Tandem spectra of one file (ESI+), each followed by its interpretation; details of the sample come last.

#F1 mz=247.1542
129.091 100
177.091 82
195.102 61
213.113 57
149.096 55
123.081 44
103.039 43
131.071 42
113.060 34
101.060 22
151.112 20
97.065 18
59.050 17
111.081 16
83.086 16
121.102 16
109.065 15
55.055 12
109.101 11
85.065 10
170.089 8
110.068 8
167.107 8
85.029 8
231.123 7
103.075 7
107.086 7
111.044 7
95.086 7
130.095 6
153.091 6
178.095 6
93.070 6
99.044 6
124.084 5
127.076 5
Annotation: C12H23O5+; most likely C12H22O5 as [M+H]+. No structure assigned. Confidence 0.77. Observed at 2.3 min.
Peaks:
m/z 55.055 C4H7+ loss of C8H16O5
m/z 59.050 C3H7O+ loss of C9H16O4
m/z 83.086 C6H11+ loss of C6H12O5
m/z 85.029 C4H5O2+ loss of C8H18O3
m/z 85.065 C5H9O+ loss of C7H14O4
m/z 93.070 C7H9+ loss of C5H14O5
m/z 95.086 C7H11+ loss of C5H12O5
m/z 97.065 C6H9O+ loss of C6H14O4
m/z 99.044 C5H7O2+ loss of C7H16O3
m/z 101.060 C5H9O2+ loss of C7H14O3
m/z 103.039 C4H7O3+ loss of C8H16O2
m/z 103.075 C5H11O2+ loss of C7H12O3
m/z 107.086 C8H11+ loss of C4H12O5
m/z 109.065 C7H9O+ loss of C5H14O4
m/z 109.101 C8H13+ loss of C4H10O5
m/z 111.044 C6H7O2+ loss of C6H16O3
m/z 111.081 C7H11O+ loss of C5H12O4
m/z 113.060 C6H9O2+ loss of C6H14O3
m/z 127.076 C7H11O2+ loss of C5H12O3
m/z 129.091 C7H13O2+ loss of C5H10O3
m/z 131.071 C6H11O3+ loss of C6H12O2
m/z 149.096 C10H13O+ loss of C2H10O4
m/z 151.112 C10H15O+ loss of C2H8O4
m/z 153.091 C9H13O2+ loss of C3H10O3
m/z 167.107 C10H15O2+ loss of C2H8O3
m/z 177.091 C11H13O2+ loss of CH10O3
m/z 195.102 C11H15O3+ loss of CH8O2
m/z 213.113 C11H17O4+ loss of CH6O
m/z 231.123 C11H19O5+ loss of CH4
Possible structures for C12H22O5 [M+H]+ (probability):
CC1CCCC2(O1)OC(CCO)CC(O)C2O: 0.10
other: 0.90

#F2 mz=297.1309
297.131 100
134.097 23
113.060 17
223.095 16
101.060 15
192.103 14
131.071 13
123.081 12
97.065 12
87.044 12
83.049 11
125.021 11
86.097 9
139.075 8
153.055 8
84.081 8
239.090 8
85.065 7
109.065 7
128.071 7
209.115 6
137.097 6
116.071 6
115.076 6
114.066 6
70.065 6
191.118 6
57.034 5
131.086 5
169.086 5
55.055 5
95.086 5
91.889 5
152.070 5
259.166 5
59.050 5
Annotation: Ion C11H17N6O4+; neutral C11H16N6O4, RDBE 7; structure open. Observed at 2.4 min.
Peaks:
m/z 55.055 C4H7+
m/z 57.034 C3H5O+
m/z 59.050 C3H7O+
m/z 70.065 C4H8N+
m/z 83.049 C5H7O+
m/z 84.081 C5H10N+
m/z 85.065 C5H9O+
m/z 86.097 C5H12N+
m/z 87.044 C4H7O2+
m/z 95.086 C7H11+
m/z 97.065 C6H9O+
m/z 101.060 C5H9O2+ loss of C6H8N6O2
m/z 109.065 C7H9O+ loss of C4H8N6O3
m/z 113.060 C6H9O2+ loss of C5H8N6O2
m/z 114.066 C4H8N3O+ loss of C7H9N3O3
m/z 115.076 C6H11O2+ loss of C5H6N6O2
m/z 116.071 C5H10NO2+ loss of C6H7N5O2
m/z 128.071 C6H10NO2+ loss of C5H7N5O2
m/z 131.071 C6H11O3+ loss of C5H6N6O
m/z 152.070 C8H10NO2+ loss of C3H7N5O2
m/z 209.115 C8H13N6O+ loss of C3H4O3
m/z 223.095 C8H11N6O2+ loss of C3H6O2
m/z 239.090 C8H11N6O3+ loss of C3H6O
m/z 297.131 C11H17N6O4+ precursor

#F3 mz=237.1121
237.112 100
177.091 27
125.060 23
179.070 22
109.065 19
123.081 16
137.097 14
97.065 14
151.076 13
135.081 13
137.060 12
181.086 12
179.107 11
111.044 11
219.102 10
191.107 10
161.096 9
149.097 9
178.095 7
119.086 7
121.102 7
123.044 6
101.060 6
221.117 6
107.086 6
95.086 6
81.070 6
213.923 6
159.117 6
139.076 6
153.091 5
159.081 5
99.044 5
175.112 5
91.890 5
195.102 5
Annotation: Composition C13H17O4+; not identified further. Confidence 0.99. Observed at 2.4 min.
Peaks:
m/z 81.070 C6H9+ loss of C7H8O4
m/z 95.086 C7H11+ loss of C6H6O4
m/z 97.065 C6H9O+ loss of C7H8O3
m/z 99.044 C5H7O2+ loss of C8H10O2
m/z 101.060 C5H9O2+ loss of C8H8O2
m/z 107.086 C8H11+ loss of C5H6O4
m/z 109.065 C7H9O+ loss of C6H8O3
m/z 111.044 C6H7O2+ loss of C7H10O2
m/z 119.086 C9H11+ loss of C4H6O4
m/z 123.044 C7H7O2+ loss of C6H10O2
m/z 125.060 C7H9O2+ loss of C6H8O2
m/z 135.081 C9H11O+ loss of C4H6O3
m/z 137.060 C8H9O2+ loss of C5H8O2
m/z 137.097 C9H13O+ loss of C4H4O3
m/z 139.076 C8H11O2+ loss of C5H6O2
m/z 149.097 C10H13O+ loss of C3H4O3
m/z 151.076 C9H11O2+ loss of C4H6O2
m/z 153.091 C9H13O2+ loss of C4H4O2
m/z 159.081 C11H11O+ loss of C2H6O3
m/z 159.117 C12H15+ loss of CH2O4
m/z 161.096 C11H13O+ loss of C2H4O3
m/z 175.112 C12H15O+ loss of CH2O3
m/z 177.091 C11H13O2+ loss of C2H4O2
m/z 179.070 C10H11O3+ loss of C3H6O
m/z 179.107 C11H15O2+ loss of C2H2O2
m/z 181.086 C10H13O3+ loss of C3H4O
m/z 191.107 C12H15O2+ loss of CH2O2
m/z 195.102 C11H15O3+ loss of C2H2O
m/z 219.102 C13H15O3+ loss of H2O
m/z 237.112 C13H17O4+ precursor

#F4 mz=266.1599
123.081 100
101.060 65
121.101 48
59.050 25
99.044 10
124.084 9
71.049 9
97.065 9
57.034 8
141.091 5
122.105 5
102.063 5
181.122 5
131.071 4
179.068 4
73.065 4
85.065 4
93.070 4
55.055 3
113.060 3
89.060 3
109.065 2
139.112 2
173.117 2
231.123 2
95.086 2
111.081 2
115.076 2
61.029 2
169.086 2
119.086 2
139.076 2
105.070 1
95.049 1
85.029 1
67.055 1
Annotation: C11H24NO6+; most likely C11H20O6 as [M+NH4]+. No structure assigned. Confidence 0.91. Observed at 2.6 min.
Peaks:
m/z 57.034 C3H5O+
m/z 59.050 C3H7O+
m/z 71.049 C4H7O+ loss of C7H17NO5
m/z 97.065 C6H9O+ loss of C5H15NO5
m/z 99.044 C5H7O2+ loss of C6H17NO4
m/z 101.060 C5H9O2+ loss of C6H15NO4
m/z 131.071 C6H11O3+ loss of C5H13NO3
m/z 141.091 C8H13O2+ loss of C3H11NO4

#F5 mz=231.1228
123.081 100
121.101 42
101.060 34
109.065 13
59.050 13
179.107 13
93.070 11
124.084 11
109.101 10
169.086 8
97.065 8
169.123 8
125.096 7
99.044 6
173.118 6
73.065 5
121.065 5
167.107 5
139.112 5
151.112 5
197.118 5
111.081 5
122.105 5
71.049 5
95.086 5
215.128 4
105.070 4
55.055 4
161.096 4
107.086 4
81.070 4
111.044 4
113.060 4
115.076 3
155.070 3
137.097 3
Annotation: Ion formula probably C11H19O5+. Confidence 0.62. Observed at 2.7 min.
Peaks:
m/z 59.050 C3H7O+ loss of C8H12O4
m/z 71.049 C4H7O+ loss of C7H12O4
m/z 73.065 C4H9O+ loss of C7H10O4
m/z 93.070 C7H9+ loss of C4H10O5
m/z 95.086 C7H11+ loss of C4H8O5
m/z 97.065 C6H9O+ loss of C5H10O4
m/z 99.044 C5H7O2+ loss of C6H12O3
m/z 101.060 C5H9O2+ loss of C6H10O3
m/z 109.065 C7H9O+ loss of C4H10O4
m/z 109.101 C8H13+ loss of C3H6O5
m/z 111.081 C7H11O+ loss of C4H8O4
m/z 121.065 C8H9O+ loss of C3H10O4
m/z 125.096 C8H13O+ loss of C3H6O4
m/z 139.112 C9H15O+ loss of C2H4O4
m/z 151.112 C10H15O+ loss of CH4O4
m/z 167.107 C10H15O2+ loss of CH2O2 + H2O
m/z 169.086 C9H13O3+ loss of C2H6O2
m/z 169.123 C10H17O2+ loss of CH2O3
m/z 173.118 C9H17O3+ loss of C2H2O2

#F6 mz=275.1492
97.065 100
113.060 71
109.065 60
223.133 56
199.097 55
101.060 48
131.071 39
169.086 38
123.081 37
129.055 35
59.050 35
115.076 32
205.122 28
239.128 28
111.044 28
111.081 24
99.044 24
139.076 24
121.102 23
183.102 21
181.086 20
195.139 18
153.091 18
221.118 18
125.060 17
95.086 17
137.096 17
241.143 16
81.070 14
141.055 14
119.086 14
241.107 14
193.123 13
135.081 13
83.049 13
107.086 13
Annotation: Composition C13H23O6+; not identified further. Confidence 0.97. Observed at 2.7 min.
Peaks:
m/z 59.050 C3H7O+
m/z 81.070 C6H9+ loss of C7H14O6
m/z 83.049 C5H7O+ loss of C8H16O5
m/z 95.086 C7H11+ loss of C6H12O6
m/z 97.065 C6H9O+ loss of C7H14O5
m/z 99.044 C5H7O2+ loss of C8H16O4
m/z 101.060 C5H9O2+ loss of C8H14O4
m/z 107.086 C8H11+ loss of C5H12O6
m/z 109.065 C7H9O+ loss of C6H14O5
m/z 111.044 C6H7O2+ loss of C7H16O4
m/z 111.081 C7H11O+ loss of C6H12O5
m/z 113.060 C6H9O2+ loss of C7H14O4
m/z 115.076 C6H11O2+ loss of C7H12O4
m/z 119.086 C9H11+ loss of C4H12O6
m/z 125.060 C7H9O2+ loss of C6H14O4
m/z 129.055 C6H9O3+ loss of C7H14O3
m/z 131.071 C6H11O3+ loss of C7H12O3
m/z 135.081 C9H11O+ loss of C4H12O5
m/z 137.096 C9H13O+ loss of C4H10O5
m/z 139.076 C8H11O2+ loss of C5H12O4
m/z 141.055 C7H9O3+ loss of C6H14O3
m/z 153.091 C9H13O2+ loss of C4H10O4
m/z 169.086 C9H13O3+ loss of C4H10O3
m/z 181.086 C10H13O3+ loss of C3H10O3
m/z 183.102 C10H15O3+ loss of C3H8O3
m/z 193.123 C12H17O2+ loss of CH6O4
m/z 195.139 C12H19O2+ loss of CH4O4
m/z 199.097 C10H15O4+ loss of C3H8O2
m/z 221.118 C13H17O3+ loss of 3 H2O
m/z 239.128 C13H19O4+ loss of 2 H2O
m/z 241.107 C12H17O5+ loss of CH6O

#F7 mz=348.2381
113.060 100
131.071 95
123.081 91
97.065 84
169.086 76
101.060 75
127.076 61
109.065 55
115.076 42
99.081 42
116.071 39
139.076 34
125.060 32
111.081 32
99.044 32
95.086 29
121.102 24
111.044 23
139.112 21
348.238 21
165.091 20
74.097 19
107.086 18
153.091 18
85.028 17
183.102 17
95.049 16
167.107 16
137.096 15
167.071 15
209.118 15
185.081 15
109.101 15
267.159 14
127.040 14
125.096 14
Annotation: Ion formula probably C17H34NO6+. Confidence 0.80. Observed at 2.7 min.
Peaks:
m/z 85.028 C4H5O2+
m/z 95.049 C6H7O+
m/z 95.086 C7H11+
m/z 97.065 C6H9O+
m/z 99.044 C5H7O2+
m/z 99.081 C6H11O+
m/z 101.060 C5H9O2+
m/z 107.086 C8H11+
m/z 109.065 C7H9O+
m/z 109.101 C8H13+
m/z 111.044 C6H7O2+
m/z 111.081 C7H11O+
m/z 113.060 C6H9O2+
m/z 115.076 C6H11O2+
m/z 125.060 C7H9O2+
m/z 125.096 C8H13O+
m/z 127.040 C6H7O3+
m/z 127.076 C7H11O2+
m/z 131.071 C6H11O3+
m/z 137.096 C9H13O+
m/z 139.076 C8H11O2+
m/z 139.112 C9H15O+
m/z 153.091 C9H13O2+ loss of C8H21NO4
m/z 165.091 C10H13O2+ loss of C7H21NO4
m/z 167.071 C9H11O3+ loss of C8H23NO3
m/z 167.107 C10H15O2+ loss of C7H19NO4
m/z 169.086 C9H13O3+ loss of C8H21NO3
m/z 183.102 C10H15O3+ loss of C7H19NO3
m/z 185.081 C9H13O4+ loss of C8H21NO2
m/z 267.159 C15H23O4+ loss of C2H11NO2
m/z 348.238 C17H34NO6+ precursor

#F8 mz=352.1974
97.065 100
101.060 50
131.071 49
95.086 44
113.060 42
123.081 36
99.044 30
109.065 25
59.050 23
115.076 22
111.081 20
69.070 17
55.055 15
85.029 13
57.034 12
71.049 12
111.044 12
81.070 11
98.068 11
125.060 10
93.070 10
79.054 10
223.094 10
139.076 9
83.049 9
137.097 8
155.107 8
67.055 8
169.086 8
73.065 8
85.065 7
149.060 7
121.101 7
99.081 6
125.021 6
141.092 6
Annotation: C15H30NO8+; most likely C15H26O8 as [M+NH4]+. No structure assigned. Confidence 0.91. Observed at 2.7 min.
Peaks:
m/z 55.055 C4H7+
m/z 57.034 C3H5O+
m/z 59.050 C3H7O+
m/z 67.055 C5H7+
m/z 69.070 C5H9+
m/z 71.049 C4H7O+
m/z 73.065 C4H9O+
m/z 79.054 C6H7+
m/z 81.070 C6H9+
m/z 83.049 C5H7O+
m/z 85.029 C4H5O2+
m/z 85.065 C5H9O+
m/z 93.070 C7H9+
m/z 95.086 C7H11+
m/z 97.065 C6H9O+
m/z 99.044 C5H7O2+
m/z 99.081 C6H11O+
m/z 101.060 C5H9O2+
m/z 109.065 C7H9O+
m/z 111.044 C6H7O2+
m/z 111.081 C7H11O+
m/z 113.060 C6H9O2+
m/z 115.076 C6H11O2+
m/z 125.060 C7H9O2+
m/z 131.071 C6H11O3+
m/z 137.097 C9H13O+
m/z 139.076 C8H11O2+
m/z 141.092 C8H13O2+
m/z 149.060 C9H9O2+
m/z 155.107 C9H15O2+ loss of C6H15NO6
m/z 169.086 C9H13O3+ loss of C6H17NO5

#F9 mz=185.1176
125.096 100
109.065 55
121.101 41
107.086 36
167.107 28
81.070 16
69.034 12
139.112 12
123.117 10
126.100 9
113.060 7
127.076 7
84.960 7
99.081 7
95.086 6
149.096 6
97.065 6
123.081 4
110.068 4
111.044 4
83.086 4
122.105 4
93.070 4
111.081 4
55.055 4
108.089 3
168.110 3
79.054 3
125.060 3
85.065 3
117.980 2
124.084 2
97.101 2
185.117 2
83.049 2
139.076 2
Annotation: C10H17O3+; most likely C10H16O3 as [M+H]+. No structure assigned. Confidence 0.73. Observed at 2.8 min.
Peaks:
m/z 69.034 C4H5O+ loss of C6H12O2
m/z 81.070 C6H9+ loss of C4H8O3
m/z 95.086 C7H11+ loss of C3H6O3
m/z 97.065 C6H9O+ loss of C4H8O2
m/z 99.081 C6H11O+ loss of C4H6O2
m/z 107.086 C8H11+ loss of C2H6O3
m/z 109.065 C7H9O+ loss of C3H8O2
m/z 113.060 C6H9O2+ loss of C4H8O
m/z 123.117 C9H15+ loss of CH2O3
m/z 125.096 C8H13O+ loss of C2H4O2
m/z 127.076 C7H11O2+ loss of C3H6O
m/z 139.112 C9H15O+ loss of CH2O2
m/z 149.096 C10H13O+ loss of 2 H2O
m/z 167.107 C10H15O2+ loss of H2O
m/z 185.117 C10H17O3+ precursor

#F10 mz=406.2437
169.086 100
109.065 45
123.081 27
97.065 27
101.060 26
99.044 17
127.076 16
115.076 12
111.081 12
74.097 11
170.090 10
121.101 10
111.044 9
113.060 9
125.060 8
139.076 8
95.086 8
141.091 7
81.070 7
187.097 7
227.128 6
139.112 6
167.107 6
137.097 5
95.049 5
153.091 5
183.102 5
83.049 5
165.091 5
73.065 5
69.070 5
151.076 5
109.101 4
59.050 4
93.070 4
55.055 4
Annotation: C19H36NO8+; most likely C19H32O8 as [M+NH4]+. No structure assigned. Confidence 0.97. Observed at 2.8 min.
Peaks:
m/z 59.050 C3H7O+
m/z 69.070 C5H9+
m/z 73.065 C4H9O+
m/z 81.070 C6H9+
m/z 83.049 C5H7O+
m/z 93.070 C7H9+
m/z 95.049 C6H7O+
m/z 95.086 C7H11+
m/z 97.065 C6H9O+
m/z 99.044 C5H7O2+
m/z 101.060 C5H9O2+
m/z 109.065 C7H9O+
m/z 109.101 C8H13+
m/z 111.044 C6H7O2+
m/z 111.081 C7H11O+
m/z 113.060 C6H9O2+
m/z 115.076 C6H11O2+
m/z 125.060 C7H9O2+
m/z 127.076 C7H11O2+
m/z 137.097 C9H13O+
m/z 139.076 C8H11O2+
m/z 139.112 C9H15O+
m/z 141.091 C8H13O2+
m/z 151.076 C9H11O2+
m/z 153.091 C9H13O2+
m/z 165.091 C10H13O2+
m/z 167.107 C10H15O2+
m/z 169.086 C9H13O3+
m/z 183.102 C10H15O3+
m/z 187.097 C9H15O4+
m/z 227.128 C12H19O4+ loss of C7H17NO4

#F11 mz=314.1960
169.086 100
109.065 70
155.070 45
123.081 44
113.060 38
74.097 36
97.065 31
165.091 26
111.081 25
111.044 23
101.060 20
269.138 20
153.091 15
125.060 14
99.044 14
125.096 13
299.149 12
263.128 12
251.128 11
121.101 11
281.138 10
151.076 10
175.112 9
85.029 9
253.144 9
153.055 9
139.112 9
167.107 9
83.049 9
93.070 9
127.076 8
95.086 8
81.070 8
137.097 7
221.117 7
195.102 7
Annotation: Composition C16H28NO5+; not identified further. Confidence 0.94. Observed at 2.9 min.
Peaks:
m/z 81.070 C6H9+
m/z 83.049 C5H7O+
m/z 85.029 C4H5O2+
m/z 93.070 C7H9+
m/z 95.086 C7H11+
m/z 97.065 C6H9O+
m/z 99.044 C5H7O2+
m/z 101.060 C5H9O2+
m/z 109.065 C7H9O+
m/z 111.044 C6H7O2+
m/z 111.081 C7H11O+
m/z 113.060 C6H9O2+
m/z 125.060 C7H9O2+ loss of C9H19NO3
m/z 125.096 C8H13O+ loss of C8H15NO4
m/z 127.076 C7H11O2+ loss of C9H17NO3
m/z 137.097 C9H13O+ loss of C7H15NO4
m/z 139.112 C9H15O+ loss of C7H13NO4
m/z 151.076 C9H11O2+ loss of C7H17NO3
m/z 153.055 C8H9O3+ loss of C8H19NO2
m/z 153.091 C9H13O2+ loss of C7H15NO3
m/z 155.070 C8H11O3+ loss of C8H17NO2
m/z 165.091 C10H13O2+ loss of C6H15NO3
m/z 167.107 C10H15O2+ loss of C6H13NO3
m/z 169.086 C9H13O3+ loss of C7H15NO2
m/z 195.102 C11H15O3+ loss of C5H13NO2
m/z 221.117 C13H17O3+ loss of C3H11NO2
m/z 251.128 C14H19O4+ loss of C2H9NO
m/z 253.144 C14H21O4+ loss of C2H7NO
m/z 269.138 C14H21O5+ loss of C2H7N

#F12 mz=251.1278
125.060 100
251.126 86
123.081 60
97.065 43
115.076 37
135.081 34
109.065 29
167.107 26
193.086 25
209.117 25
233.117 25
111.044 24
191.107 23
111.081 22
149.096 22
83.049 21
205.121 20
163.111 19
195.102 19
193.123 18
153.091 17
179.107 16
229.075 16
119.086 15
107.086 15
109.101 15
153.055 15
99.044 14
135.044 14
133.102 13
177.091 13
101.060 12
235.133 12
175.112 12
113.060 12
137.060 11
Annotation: Not annotated. Observed at 3.0 min.

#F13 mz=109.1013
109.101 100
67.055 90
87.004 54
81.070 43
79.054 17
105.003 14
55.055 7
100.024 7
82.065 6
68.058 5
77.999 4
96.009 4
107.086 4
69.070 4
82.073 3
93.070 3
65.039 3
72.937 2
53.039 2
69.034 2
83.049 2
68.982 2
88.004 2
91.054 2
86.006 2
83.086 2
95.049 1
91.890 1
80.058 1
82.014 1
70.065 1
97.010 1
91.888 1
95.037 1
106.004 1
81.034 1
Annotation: Composition C8H13+; not identified further. Confidence 1.00. Observed at 3.0 min.
Peaks:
m/z 55.055 C4H7+ loss of C4H6
m/z 67.055 C5H7+ loss of C3H6
m/z 69.070 C5H9+ loss of C3H4
m/z 79.054 C6H7+ loss of C2H6
m/z 81.070 C6H9+ loss of C2H4
m/z 109.101 C8H13+ precursor

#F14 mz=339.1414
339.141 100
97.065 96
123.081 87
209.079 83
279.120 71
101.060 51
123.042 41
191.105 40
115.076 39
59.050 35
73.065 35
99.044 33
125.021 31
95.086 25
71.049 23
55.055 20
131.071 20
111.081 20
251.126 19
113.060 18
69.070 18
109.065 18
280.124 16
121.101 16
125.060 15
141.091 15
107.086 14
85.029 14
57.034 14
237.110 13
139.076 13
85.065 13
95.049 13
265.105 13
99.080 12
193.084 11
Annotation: C15H24NaO7+; most likely C15H24O7 as [M+Na]+. No structure assigned. Confidence 0.91. Observed at 3.0 min.
Peaks:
m/z 55.055 C4H7+
m/z 57.034 C3H5O+
m/z 59.050 C3H7O+
m/z 69.070 C5H9+
m/z 71.049 C4H7O+
m/z 73.065 C4H9O+
m/z 85.029 C4H5O2+
m/z 85.065 C5H9O+
m/z 95.049 C6H7O+
m/z 95.086 C7H11+
m/z 97.065 C6H9O+
m/z 99.044 C5H7O2+
m/z 99.080 C6H11O+
m/z 101.060 C5H9O2+
m/z 107.086 C8H11+
m/z 109.065 C7H9O+
m/z 111.081 C7H11O+
m/z 113.060 C6H9O2+
m/z 115.076 C6H11O2+
m/z 123.042 C5H8NaO2+
m/z 125.021 C4H6NaO3+
m/z 125.060 C7H9O2+
m/z 131.071 C6H11O3+
m/z 139.076 C8H11O2+
m/z 141.091 C8H13O2+ loss of C7H11NaO5
m/z 191.105 C10H16NaO2+ loss of C5H8O5
m/z 193.084 C9H14NaO3+ loss of C6H10O4
m/z 209.079 C9H14NaO4+ loss of C6H10O3
m/z 237.110 C11H18NaO4+ loss of C4H6O3
m/z 251.126 C12H20NaO4+ loss of C3H4O3
m/z 265.105 C12H18NaO5+ loss of C3H6O2
m/z 279.120 C13H20NaO5+ loss of C2H4O2
m/z 339.141 C15H24NaO7+ precursor

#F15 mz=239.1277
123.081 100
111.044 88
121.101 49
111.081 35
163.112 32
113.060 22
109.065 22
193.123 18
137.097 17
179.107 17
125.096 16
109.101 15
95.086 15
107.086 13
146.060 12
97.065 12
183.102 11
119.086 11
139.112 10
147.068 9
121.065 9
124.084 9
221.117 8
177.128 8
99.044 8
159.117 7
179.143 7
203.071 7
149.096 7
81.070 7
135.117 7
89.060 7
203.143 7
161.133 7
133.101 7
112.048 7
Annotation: Composition C13H19O4+; not identified further. Confidence 0.93. Observed at 3.3 min.
Peaks:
m/z 81.070 C6H9+ loss of C7H10O4
m/z 89.060 C4H9O2+ loss of C9H10O2
m/z 95.086 C7H11+ loss of C6H8O4
m/z 97.065 C6H9O+ loss of C7H10O3
m/z 99.044 C5H7O2+ loss of C8H12O2
m/z 107.086 C8H11+ loss of C5H8O4
m/z 109.065 C7H9O+ loss of C6H10O3
m/z 109.101 C8H13+ loss of C5H6O4
m/z 111.044 C6H7O2+ loss of C7H12O2
m/z 111.081 C7H11O+ loss of C6H8O3
m/z 113.060 C6H9O2+ loss of C7H10O2
m/z 119.086 C9H11+ loss of C4H8O4
m/z 121.065 C8H9O+ loss of C5H10O3
m/z 125.096 C8H13O+ loss of C5H6O3
m/z 133.101 C10H13+ loss of C3H6O4
m/z 135.117 C10H15+ loss of C3H4O4
m/z 137.097 C9H13O+ loss of C4H6O3
m/z 139.112 C9H15O+ loss of C4H4O3
m/z 149.096 C10H13O+ loss of C3H6O3
m/z 159.117 C12H15+ loss of CH4O4
m/z 161.133 C12H17+ loss of CH2O4
m/z 163.112 C11H15O+ loss of C2H4O3
m/z 177.128 C12H17O+ loss of CH2O3
m/z 179.107 C11H15O2+ loss of C2H4O2
m/z 183.102 C10H15O3+ loss of C3H4O
m/z 193.123 C12H17O2+ loss of CH2O2
m/z 221.117 C13H17O3+ loss of H2O

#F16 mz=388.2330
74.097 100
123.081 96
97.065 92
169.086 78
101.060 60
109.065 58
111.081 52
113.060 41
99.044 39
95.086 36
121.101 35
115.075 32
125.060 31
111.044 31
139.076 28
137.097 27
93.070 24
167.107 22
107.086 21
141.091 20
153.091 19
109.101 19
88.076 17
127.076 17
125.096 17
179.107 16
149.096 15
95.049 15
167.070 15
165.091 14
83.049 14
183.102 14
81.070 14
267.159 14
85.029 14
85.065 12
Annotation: Composition C19H34NO7+; not identified further. Confidence 0.98. Observed at 3.4 min.
Peaks:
m/z 81.070 C6H9+
m/z 83.049 C5H7O+
m/z 85.029 C4H5O2+
m/z 85.065 C5H9O+
m/z 93.070 C7H9+
m/z 95.049 C6H7O+
m/z 95.086 C7H11+
m/z 97.065 C6H9O+
m/z 99.044 C5H7O2+
m/z 101.060 C5H9O2+
m/z 107.086 C8H11+
m/z 109.065 C7H9O+
m/z 109.101 C8H13+
m/z 111.044 C6H7O2+
m/z 111.081 C7H11O+
m/z 113.060 C6H9O2+
m/z 115.075 C6H11O2+
m/z 125.060 C7H9O2+
m/z 125.096 C8H13O+
m/z 127.076 C7H11O2+
m/z 137.097 C9H13O+
m/z 139.076 C8H11O2+
m/z 141.091 C8H13O2+
m/z 149.096 C10H13O+
m/z 153.091 C9H13O2+
m/z 165.091 C10H13O2+
m/z 167.070 C9H11O3+
m/z 167.107 C10H15O2+
m/z 169.086 C9H13O3+
m/z 179.107 C11H15O2+
m/z 183.102 C10H15O3+
m/z 267.159 C15H23O4+ loss of C4H11NO3

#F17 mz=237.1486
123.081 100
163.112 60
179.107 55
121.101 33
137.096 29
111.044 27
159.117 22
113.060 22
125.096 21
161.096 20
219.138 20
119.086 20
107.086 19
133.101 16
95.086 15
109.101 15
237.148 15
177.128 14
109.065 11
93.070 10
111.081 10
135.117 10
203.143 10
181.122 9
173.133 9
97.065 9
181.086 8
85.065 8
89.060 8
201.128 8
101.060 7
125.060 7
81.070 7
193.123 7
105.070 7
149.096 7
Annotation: Level 3: related to the [M+H-H2O]+ ion of Walleminone, C=C1CC(O)C(O)C(C)C(=O)CC2C1CC2(C)C, with +O -CH2 (+1.9793 Da). That gives C14H21O3+. The formula is firmer than the structure. Observed at 3.4 min.
Peaks:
m/z 81.070 C6H9+ loss of C8H12O3
m/z 93.070 C7H9+ loss of C7H12O3
m/z 95.086 C7H11+ loss of C7H10O3
m/z 97.065 C6H9O+ loss of C8H12O2
m/z 105.070 C8H9+ loss of C6H12O3
m/z 107.086 C8H11+ loss of C6H10O3
m/z 109.065 C7H9O+ loss of C7H12O2
m/z 109.101 C8H13+ loss of C6H8O3
m/z 111.044 C6H7O2+ loss of C8H14O
m/z 111.081 C7H11O+ loss of C7H10O2
m/z 119.086 C9H11+ loss of C5H10O3
m/z 125.060 C7H9O2+ loss of C7H12O
m/z 125.096 C8H13O+ loss of C6H8O2
m/z 133.101 C10H13+ loss of C4H8O3
m/z 135.117 C10H15+ loss of C4H6O3
m/z 137.096 C9H13O+ loss of C5H8O2
m/z 149.096 C10H13O+ loss of C4H8O2
m/z 159.117 C12H15+ loss of C2H6O3
m/z 161.096 C11H13O+ loss of C3H8O2
m/z 163.112 C11H15O+ loss of C3H6O2
m/z 173.133 C13H17+ loss of CH2O2 + H2O
m/z 177.128 C12H17O+ loss of C2H4O2
m/z 179.107 C11H15O2+ loss of C3H6O
m/z 181.086 C10H13O3+ loss of C4H8
m/z 193.123 C12H17O2+ loss of C2H4O
m/z 201.128 C14H17O+ loss of 2 H2O
m/z 219.138 C14H19O2+ loss of H2O
m/z 237.148 C14H21O3+ precursor

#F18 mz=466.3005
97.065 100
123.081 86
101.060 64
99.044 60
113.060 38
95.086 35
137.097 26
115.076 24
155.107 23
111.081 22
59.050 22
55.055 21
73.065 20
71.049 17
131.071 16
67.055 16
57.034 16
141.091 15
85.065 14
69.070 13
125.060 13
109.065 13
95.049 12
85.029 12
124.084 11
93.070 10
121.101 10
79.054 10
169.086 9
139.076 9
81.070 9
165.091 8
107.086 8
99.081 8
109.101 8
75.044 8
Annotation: C22H44NO9+; most likely C22H40O9 as [M+NH4]+. No structure assigned. Confidence 0.91. Observed at 3.4 min.
Peaks:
m/z 55.055 C4H7+
m/z 57.034 C3H5O+
m/z 59.050 C3H7O+
m/z 67.055 C5H7+
m/z 69.070 C5H9+
m/z 71.049 C4H7O+
m/z 73.065 C4H9O+
m/z 75.044 C3H7O2+
m/z 79.054 C6H7+
m/z 81.070 C6H9+
m/z 85.029 C4H5O2+
m/z 85.065 C5H9O+
m/z 93.070 C7H9+
m/z 95.049 C6H7O+
m/z 95.086 C7H11+
m/z 97.065 C6H9O+
m/z 99.044 C5H7O2+
m/z 99.081 C6H11O+
m/z 101.060 C5H9O2+
m/z 107.086 C8H11+
m/z 109.065 C7H9O+
m/z 109.101 C8H13+
m/z 111.081 C7H11O+
m/z 113.060 C6H9O2+
m/z 115.076 C6H11O2+
m/z 125.060 C7H9O2+
m/z 131.071 C6H11O3+
m/z 137.097 C9H13O+
m/z 139.076 C8H11O2+
m/z 141.091 C8H13O2+
m/z 155.107 C9H15O2+
m/z 165.091 C10H13O2+
m/z 169.086 C9H13O3+

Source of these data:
Source: Mus musculus
Acquired on: Q Exactive
Study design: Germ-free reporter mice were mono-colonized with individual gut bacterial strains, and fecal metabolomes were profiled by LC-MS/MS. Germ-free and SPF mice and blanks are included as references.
Run details: material: feces; treatment: mono-colonized with Ruminococcus gnavus
Project: Mono-Colonized GF Reporter Mice
Tags: Germ-free, Mouse
